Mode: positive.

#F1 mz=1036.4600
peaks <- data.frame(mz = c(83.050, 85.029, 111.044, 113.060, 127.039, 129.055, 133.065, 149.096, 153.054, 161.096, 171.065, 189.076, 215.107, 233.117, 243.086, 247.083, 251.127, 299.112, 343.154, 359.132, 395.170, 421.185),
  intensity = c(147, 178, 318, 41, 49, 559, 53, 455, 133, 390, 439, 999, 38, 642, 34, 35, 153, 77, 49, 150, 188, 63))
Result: Main product ions: 233.117 C14H17O3+, 189.076 C8H13O5+, 129.055 C6H9O3+. Likely formula C47H70O24 ([M+NH4]+, ion C47H74NO24+). Estimated probability 0.92. Observed at 5.4 min.

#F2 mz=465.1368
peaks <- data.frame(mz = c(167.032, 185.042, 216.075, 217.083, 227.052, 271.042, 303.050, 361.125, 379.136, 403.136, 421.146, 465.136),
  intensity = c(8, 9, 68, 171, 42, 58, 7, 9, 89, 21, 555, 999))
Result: Fragments: 421.146 C19H26NaO9+, 379.136 C17H24NaO8+, 271.042 C9H12NaO8+, 217.083 C11H14NaO3+. Likely formula C20H26O11 ([M+Na]+, ion C20H26NaO11+). Estimated probability 0.97. Observed at 5.4 min.
Structure candidates for C20H26O11 [M+Na]+, most likely first: CC=Cc1cc(OC)c(OC2OC(COC(=O)CC(=O)O)C(O)C(O)C2O)c(OC)c1 (in silico): 0.18 | other: 0.82

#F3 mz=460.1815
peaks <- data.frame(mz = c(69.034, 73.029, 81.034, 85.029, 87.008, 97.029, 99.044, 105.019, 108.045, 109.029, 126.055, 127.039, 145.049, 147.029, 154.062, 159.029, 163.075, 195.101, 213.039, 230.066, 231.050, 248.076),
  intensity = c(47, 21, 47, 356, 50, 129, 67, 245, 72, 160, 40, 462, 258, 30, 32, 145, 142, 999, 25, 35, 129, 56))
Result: Fragment formulas: 195.101 C11H15O3+, 145.049 C6H9O4+, 127.039 C6H7O3+, 85.029 C4H5O2+. Likely formula C20H26O11 ([M+NH4]+, ion C20H30NO11+). Estimated probability 0.99. Observed at 5.4 min.
Structure candidates for C20H26O11 [M+NH4]+, most likely first: C=CCc1cc(OC)c(OC2OC(COC(=O)CC(=O)O)C(O)C(O)C2O)c(OC)c1 (in silico): 0.11 | other: 0.89

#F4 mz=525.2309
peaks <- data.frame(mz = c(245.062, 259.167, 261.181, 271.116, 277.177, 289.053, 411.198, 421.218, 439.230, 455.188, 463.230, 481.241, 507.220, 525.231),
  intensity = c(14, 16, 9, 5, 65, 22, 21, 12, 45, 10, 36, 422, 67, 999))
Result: Fragment formulas: 507.220 C24H36NaO10+, 481.241 C23H38NaO9+, 439.230 C21H36NaO8+, 277.177 C15H26NaO3+. Likely formula C24H38O11 ([M+Na]+, ion C24H38NaO11+). Estimated probability 0.90. Observed at 5.4 min.

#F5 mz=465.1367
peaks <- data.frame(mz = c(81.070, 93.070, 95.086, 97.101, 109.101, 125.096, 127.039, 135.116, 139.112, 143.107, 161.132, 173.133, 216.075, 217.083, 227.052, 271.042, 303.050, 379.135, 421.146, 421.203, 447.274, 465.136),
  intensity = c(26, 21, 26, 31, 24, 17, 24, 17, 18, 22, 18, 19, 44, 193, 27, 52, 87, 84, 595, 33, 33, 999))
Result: Assigned ions: 421.146 C19H26NaO9+, 271.042 C9H12NaO8+, 217.083 C11H14NaO3+, 97.101 C7H13+. Likely formula C20H26O11 ([M+Na]+, ion C20H26NaO11+). Estimated probability 0.92. Observed at 5.4 min.
Structure candidates for C20H26O11 [M+Na]+, most likely first: CC=Cc1cc(OC)c(OC2OC(COC(=O)CC(=O)O)C(O)C(O)C2O)c(OC)c1 (in silico): 0.18 | other: 0.82

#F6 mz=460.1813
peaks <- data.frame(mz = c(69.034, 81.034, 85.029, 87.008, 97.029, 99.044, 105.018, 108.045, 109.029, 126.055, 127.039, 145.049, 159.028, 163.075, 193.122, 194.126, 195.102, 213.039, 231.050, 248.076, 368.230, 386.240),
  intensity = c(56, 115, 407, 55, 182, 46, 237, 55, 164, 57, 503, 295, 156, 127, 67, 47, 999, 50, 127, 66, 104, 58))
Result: Main product ions: 195.102 C11H15O3+, 145.049 C6H9O4+, 127.039 C6H7O3+, 85.029 C4H5O2+. Likely formula C20H26O11 ([M+NH4]+, ion C20H30NO11+). Estimated probability 0.96. Observed at 5.4 min.
Structure candidates for C20H26O11 [M+NH4]+, most likely first: C=CCc1cc(OC)c(OC2OC(COC(=O)CC(=O)O)C(O)C(O)C2O)c(OC)c1 (in silico): 0.11 | other: 0.89

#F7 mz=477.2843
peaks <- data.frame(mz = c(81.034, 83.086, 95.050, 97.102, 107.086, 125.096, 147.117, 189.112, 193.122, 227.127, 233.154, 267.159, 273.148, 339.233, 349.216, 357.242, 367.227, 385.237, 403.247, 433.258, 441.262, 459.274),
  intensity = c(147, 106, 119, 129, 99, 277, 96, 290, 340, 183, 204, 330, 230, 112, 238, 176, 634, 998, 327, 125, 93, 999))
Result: Fragment formulas: 459.274 C27H39O6+, 385.237 C24H33O4+. Composition C27H41O7+; not identified further. Estimated probability 0.99. Observed at 5.4 min.

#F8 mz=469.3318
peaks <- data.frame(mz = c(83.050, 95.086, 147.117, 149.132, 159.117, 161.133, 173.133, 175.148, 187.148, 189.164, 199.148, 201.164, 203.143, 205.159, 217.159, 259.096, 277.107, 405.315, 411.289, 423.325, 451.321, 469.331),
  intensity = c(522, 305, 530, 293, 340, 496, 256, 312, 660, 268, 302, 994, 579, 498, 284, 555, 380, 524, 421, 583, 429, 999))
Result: Fragment formulas: 201.164 C15H21+, 187.148 C14H19+. Composition C30H45O4+; not identified further. Class: Prenol lipids. Estimated probability 1.00. Observed at 5.4 min.

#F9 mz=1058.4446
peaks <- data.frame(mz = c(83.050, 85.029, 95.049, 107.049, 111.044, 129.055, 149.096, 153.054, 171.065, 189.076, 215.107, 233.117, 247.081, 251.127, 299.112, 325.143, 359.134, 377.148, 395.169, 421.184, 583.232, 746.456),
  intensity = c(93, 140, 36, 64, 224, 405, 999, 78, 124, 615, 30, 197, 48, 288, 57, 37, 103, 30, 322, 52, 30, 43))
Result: Composition C47H73NNaO24+; not identified further. This ion alone may not settle the call. Estimated probability 0.92. Observed at 5.5 min.

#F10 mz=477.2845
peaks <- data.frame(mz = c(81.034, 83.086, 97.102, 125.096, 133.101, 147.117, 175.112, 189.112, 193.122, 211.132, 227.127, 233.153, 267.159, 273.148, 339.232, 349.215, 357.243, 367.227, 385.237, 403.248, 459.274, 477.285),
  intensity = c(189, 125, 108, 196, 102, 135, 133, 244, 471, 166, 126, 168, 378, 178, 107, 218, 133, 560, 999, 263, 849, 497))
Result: Main product ions: 459.274 C27H39O6+, 385.237 C24H33O4+, 367.227 C24H31O3+, 193.122 C12H17O2+. Composition C27H41O7+; not identified further. Estimated probability 0.99. Observed at 5.5 min.

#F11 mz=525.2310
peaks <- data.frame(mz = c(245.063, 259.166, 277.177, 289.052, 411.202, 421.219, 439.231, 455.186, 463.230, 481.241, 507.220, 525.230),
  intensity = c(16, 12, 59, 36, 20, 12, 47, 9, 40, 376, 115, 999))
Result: Peaks explained: 507.220 C24H36NaO10+, 481.241 C23H38NaO9+, 439.231 C21H36NaO8+, 277.177 C15H26NaO3+. Likely formula C24H38O11 ([M+Na]+, ion C24H38NaO11+). Estimated probability 0.90. Observed at 5.5 min.

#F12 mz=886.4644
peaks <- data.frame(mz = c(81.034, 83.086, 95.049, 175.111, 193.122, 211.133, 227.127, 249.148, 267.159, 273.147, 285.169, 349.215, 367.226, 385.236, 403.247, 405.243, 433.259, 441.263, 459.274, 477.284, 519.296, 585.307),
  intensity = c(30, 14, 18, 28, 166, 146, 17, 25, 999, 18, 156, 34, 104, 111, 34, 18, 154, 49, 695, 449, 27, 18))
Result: Unknown. Observed at 5.5 min.

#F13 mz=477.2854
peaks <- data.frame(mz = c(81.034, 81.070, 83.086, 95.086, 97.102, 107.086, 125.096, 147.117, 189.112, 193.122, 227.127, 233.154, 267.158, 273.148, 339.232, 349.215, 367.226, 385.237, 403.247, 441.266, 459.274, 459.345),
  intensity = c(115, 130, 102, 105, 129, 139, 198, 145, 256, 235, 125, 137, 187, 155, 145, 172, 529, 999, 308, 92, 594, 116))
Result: Composition C27H41O7+; not identified further. Estimated probability 0.99. Observed at 5.6 min.

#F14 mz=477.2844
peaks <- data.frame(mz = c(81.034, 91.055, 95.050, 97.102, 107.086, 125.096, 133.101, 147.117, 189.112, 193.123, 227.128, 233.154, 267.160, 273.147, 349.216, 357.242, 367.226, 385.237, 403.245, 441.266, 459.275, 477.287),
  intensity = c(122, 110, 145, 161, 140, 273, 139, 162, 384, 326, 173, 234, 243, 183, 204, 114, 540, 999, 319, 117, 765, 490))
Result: Main product ions: 459.275 C27H39O6+, 385.237 C24H33O4+, 367.226 C24H31O3+. Composition C27H41O7+; not identified further. Estimated probability 0.99. Observed at 5.6 min.

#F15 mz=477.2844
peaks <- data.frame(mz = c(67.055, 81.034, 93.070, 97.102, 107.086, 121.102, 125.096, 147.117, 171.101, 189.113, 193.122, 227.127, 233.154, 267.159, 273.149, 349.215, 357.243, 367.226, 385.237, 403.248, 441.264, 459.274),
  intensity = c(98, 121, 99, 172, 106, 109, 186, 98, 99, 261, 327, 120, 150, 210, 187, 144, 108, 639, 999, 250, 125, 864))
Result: Assigned ions: 459.274 C27H39O6+, 385.237 C24H33O4+, 367.226 C24H31O3+, 193.122 C12H17O2+. Composition C27H41O7+; not identified further. Estimated probability 0.99. Observed at 5.6 min.

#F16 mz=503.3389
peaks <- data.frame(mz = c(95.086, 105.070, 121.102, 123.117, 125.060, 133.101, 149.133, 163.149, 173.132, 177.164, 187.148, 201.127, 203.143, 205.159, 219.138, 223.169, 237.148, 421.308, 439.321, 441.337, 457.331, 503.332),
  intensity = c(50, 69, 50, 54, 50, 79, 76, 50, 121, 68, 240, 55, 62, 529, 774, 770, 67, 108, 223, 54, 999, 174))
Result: Peaks explained: 457.331 C29H45O4+, 223.169 C14H23O2+, 219.138 C14H19O2+, 205.159 C14H21O+. Composition C30H47O6+; not identified further. Estimated probability 0.93. Observed at 5.6 min.

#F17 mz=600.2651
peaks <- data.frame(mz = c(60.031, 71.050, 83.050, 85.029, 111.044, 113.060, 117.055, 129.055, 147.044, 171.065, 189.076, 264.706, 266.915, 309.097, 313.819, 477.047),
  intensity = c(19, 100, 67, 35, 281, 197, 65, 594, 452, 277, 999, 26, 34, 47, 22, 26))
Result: Fragment formulas: 189.076 C8H13O5+, 147.044 C9H7O2+, 129.055 C6H9O3+, 111.044 C6H7O2+. Likely formula C28H38O13 ([M+NH4]+, ion C28H42NO13+). Estimated probability 0.98. Observed at 5.7 min.

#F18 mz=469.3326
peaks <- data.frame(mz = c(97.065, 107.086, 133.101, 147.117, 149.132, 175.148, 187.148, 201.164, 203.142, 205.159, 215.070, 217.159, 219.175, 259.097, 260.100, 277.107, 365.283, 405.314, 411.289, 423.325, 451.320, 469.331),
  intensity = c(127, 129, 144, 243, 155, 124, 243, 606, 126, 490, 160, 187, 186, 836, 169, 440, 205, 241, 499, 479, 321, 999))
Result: Fragments: 411.289 C27H39O3+, 259.097 C15H15O4+, 205.159 C14H21O+, 201.164 C15H21+. Composition C30H45O4+; not identified further. Estimated probability 1.00. Observed at 5.7 min.

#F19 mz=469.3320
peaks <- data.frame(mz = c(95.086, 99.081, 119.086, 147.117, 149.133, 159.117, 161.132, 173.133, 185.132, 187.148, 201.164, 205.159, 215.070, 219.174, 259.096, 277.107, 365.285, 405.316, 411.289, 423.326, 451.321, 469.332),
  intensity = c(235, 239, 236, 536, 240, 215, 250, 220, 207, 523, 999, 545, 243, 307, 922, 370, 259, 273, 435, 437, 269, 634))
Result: Composition C30H45O4+; not identified further. Estimated probability 1.00. Observed at 5.7 min.

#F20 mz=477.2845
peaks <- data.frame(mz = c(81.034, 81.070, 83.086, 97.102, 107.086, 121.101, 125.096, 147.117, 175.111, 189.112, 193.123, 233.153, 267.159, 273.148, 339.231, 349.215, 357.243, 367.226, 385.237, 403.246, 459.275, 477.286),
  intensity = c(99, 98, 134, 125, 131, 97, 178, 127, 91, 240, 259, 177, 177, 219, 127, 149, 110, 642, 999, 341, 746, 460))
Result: Fragment formulas: 459.275 C27H39O6+, 385.237 C24H33O4+. Composition C27H41O7+; not identified further. Estimated probability 0.99. Observed at 5.7 min.

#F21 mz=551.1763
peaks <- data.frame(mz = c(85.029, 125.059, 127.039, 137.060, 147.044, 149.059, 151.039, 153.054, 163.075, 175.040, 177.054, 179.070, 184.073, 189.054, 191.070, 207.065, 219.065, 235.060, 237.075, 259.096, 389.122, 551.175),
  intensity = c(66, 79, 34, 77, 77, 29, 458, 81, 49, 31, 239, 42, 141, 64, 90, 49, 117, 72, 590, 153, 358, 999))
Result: Assigned ions: 389.122 C20H21O8+, 259.096 C15H15O4+, 237.075 C12H13O5+, 219.065 C12H11O4+, 177.054 C10H9O3+, 151.039 C8H7O3+. Composition C26H31O13+; not identified further. Estimated probability 0.97. Observed at 5.7 min.

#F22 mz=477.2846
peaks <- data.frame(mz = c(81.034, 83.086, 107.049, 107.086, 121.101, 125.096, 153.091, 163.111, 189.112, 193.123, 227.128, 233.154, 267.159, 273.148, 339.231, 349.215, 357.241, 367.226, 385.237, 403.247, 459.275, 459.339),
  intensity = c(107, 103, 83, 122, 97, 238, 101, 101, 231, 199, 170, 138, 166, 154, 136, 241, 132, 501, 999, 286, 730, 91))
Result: Fragments: 459.275 C27H39O6+, 385.237 C24H33O4+. Composition C27H41O7+; not identified further. Estimated probability 0.99. Observed at 5.7 min.

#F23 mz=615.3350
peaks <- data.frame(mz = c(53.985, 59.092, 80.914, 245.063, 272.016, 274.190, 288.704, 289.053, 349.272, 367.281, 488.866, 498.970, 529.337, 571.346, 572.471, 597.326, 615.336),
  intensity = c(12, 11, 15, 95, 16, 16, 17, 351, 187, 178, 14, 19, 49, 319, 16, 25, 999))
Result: Peaks explained: 571.346 C28H52NaO10+, 529.337 C28H49O9+, 367.281 C20H40NaO4+, 349.272 C20H38NaO3+, 289.053 C9H14NaO9+, 245.063 C8H14NaO7+. Likely formula C29H52O12 ([M+Na]+, ion C29H52NaO12+). Estimated probability 0.91. Observed at 5.8 min.

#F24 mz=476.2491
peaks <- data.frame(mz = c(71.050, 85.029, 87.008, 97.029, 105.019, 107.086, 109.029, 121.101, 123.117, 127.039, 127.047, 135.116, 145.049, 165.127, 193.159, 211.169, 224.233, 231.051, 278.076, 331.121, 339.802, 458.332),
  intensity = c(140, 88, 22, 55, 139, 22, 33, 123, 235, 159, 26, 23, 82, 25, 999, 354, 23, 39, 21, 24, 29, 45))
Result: Main product ions: 211.169 C13H23O2+, 193.159 C13H21O+, 127.039 C6H7O3+, 123.117 C9H15+, 105.019 C3H5O4+, 71.050 C4H7O+. Likely formula C22H34O10 ([M+NH4]+, ion C22H38NO10+). Estimated probability 0.99. Observed at 5.8 min.
Structure candidates for C22H34O10 [M+NH4]+, most likely first: CC1=CC(=O)CC(C)(C)C1CCC(C)OC1OC(COC(=O)CC(=O)O)C(O)C(O)C1O: 0.30 | other: 0.70

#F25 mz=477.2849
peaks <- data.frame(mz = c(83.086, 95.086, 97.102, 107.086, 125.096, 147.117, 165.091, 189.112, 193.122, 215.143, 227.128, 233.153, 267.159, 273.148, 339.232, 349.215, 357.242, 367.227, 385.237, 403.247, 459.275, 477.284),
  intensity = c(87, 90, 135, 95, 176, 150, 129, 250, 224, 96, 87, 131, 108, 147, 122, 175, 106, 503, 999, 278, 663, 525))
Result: Assigned ions: 459.275 C27H39O6+, 403.247 C24H35O5+, 385.237 C24H33O4+, 367.227 C24H31O3+, 193.122 C12H17O2+, 189.112 C9H17O4+. Composition C27H41O7+; not identified further. Estimated probability 0.99. Observed at 5.8 min.

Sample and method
Organism: Amelanchier arborea
Instrument: Orbitrap Fusion
Study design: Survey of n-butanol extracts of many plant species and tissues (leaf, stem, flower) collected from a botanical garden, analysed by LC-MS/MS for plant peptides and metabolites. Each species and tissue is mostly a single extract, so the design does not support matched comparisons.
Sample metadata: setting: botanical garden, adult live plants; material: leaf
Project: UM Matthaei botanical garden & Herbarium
